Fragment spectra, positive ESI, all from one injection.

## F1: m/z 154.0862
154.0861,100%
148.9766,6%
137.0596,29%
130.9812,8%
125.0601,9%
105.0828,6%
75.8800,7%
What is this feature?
The ion is C8H12NO2+. tR 6.7 min.
Annotated peaks: 154.0861 precursor; 137.0596 C8H9O2+; 125.0601 C7H9O2+

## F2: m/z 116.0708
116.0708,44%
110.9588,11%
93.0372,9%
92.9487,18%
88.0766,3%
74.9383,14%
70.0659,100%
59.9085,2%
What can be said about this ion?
The ion is C5H10NO2+. Likely class: Carboxylic acids and derivatives. May be an in-source fragment. tR 6.7 min.
Annotated peaks: 116.0708 precursor; 70.0659 C4H8N+

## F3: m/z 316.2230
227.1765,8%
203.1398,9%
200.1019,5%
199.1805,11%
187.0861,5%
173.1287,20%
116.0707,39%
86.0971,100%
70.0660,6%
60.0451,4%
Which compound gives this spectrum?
Ion C15H30N3O4+, likely [M+H]+ of C15H29N3O4; structure open. tR 6.9 min.
Annotated peaks: 227.1765 C12H23N2O2+; 203.1398 C9H19N2O3+; 199.1805 C11H23N2O+; 173.1287 C8H17N2O2+; 116.0707 C5H10NO2+; 86.0971 C5H12N+; 70.0660 C4H8N+; 60.0451 C2H6NO+

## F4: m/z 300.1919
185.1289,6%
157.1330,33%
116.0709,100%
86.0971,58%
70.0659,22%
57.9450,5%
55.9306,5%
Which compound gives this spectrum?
Ion C14H26N3O4+, likely [M+H]+ of C14H25N3O4; structure open. Likely class: Carboxylic acids and derivatives. tR 7.1 min.
Structure candidates for C14H25N3O4 [M+H]+, most likely first: 11% Ala-Ile-Pro, CCC(C)C(NC(=O)C(C)N)C(=O)N1CCCC1C(=O)O; 9% Ala-Leu-Pro, CC(C)CC(NC(=O)C(C)N)C(=O)N1CCCC1C(=O)O; 80% something else
Annotated peaks: 185.1289 C9H17N2O2+; 116.0709 C5H10NO2+; 86.0971 C5H12N+; 70.0659 C4H8N+

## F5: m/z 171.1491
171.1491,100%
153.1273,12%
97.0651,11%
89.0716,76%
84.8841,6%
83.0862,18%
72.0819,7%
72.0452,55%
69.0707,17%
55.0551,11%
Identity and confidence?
Ion C9H19N2O+, likely [M+H]+ of C9H18N2O; structure open. tR 7.1 min.
Structure candidates for C9H18N2O [M+H]+, most likely first: 41% 3-Cyclohexyl-1,1-dimethylurea, CN(C)C(=O)NC1CCCCC1; 59% something else
Annotated peaks: 171.1491 precursor; 97.0651 C6H9O+; 89.0716 C3H9N2O+; 83.0862 C6H11+; 72.0819 C4H10N+; 72.0452 C3H6NO+; 69.0707 C5H9+; 55.0551 C4H7+

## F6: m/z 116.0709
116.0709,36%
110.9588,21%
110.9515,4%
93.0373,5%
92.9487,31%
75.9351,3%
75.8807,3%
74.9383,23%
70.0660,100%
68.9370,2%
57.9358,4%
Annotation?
Best structure, with high confidence: Proline, O=C(O)C1CCCN1 (C5H9NO2, [M+H]+). Likely class: Carboxylic acids and derivatives. tR 7.1 min.
Structure candidates for C5H9NO2 [M+H]+, most likely first: 97% Proline, O=C(O)C1CCCN1; 3% something else
Annotated peaks: 116.0709 precursor; 70.0660 C4H8N+ pyrrolinium (proline/pyrrolidine immonium)

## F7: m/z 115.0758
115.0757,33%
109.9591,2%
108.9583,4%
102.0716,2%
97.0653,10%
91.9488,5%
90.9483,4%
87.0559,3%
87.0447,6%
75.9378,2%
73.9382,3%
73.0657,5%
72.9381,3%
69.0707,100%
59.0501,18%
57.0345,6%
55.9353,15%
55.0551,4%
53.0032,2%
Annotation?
Ion C6H11O2+, likely [M+H]+ of C6H10O2; structure open. Likely class: Lactones. tR 7.2 min.
Structure candidates for C6H10O2 [M+H]+, most likely first: 35% Caprolactone, O=C1CCCCCO1; 65% something else
Annotated peaks: 115.0757 precursor; 97.0653 C6H9O+; 87.0447 C4H7O2+; 73.0657 C4H9O+; 69.0707 C5H9+; 59.0501 C3H7O+; 57.0345 C3H5O+

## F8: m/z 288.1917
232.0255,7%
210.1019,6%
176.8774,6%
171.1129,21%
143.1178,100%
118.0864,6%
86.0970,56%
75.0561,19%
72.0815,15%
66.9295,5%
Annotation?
Ion C13H26N3O4+, likely [M+H]+ of C13H25N3O4; structure open. tR 7.3 min.
Structure candidates for C13H25N3O4 [M+H]+, most likely first: 23% Gly-Ile-Val, CCC(C)C(NC(=O)CN)C(=O)NC(C(=O)O)C(C)C; 7% Gly-Leu-Val, CC(C)CC(NC(=O)CN)C(=O)NC(C(=O)O)C(C)C; 70% something else
Annotated peaks: 171.1129 C8H15N2O2+; 143.1178 C7H15N2O+; 118.0864 C5H12NO2+; 86.0970 C5H12N+; 75.0561 C2H7N2O+; 72.0815 C4H10N+

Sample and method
Instrument: Q Exactive
This injection: material: sewage sludge; method: iterative inclusion list acquisition
Study: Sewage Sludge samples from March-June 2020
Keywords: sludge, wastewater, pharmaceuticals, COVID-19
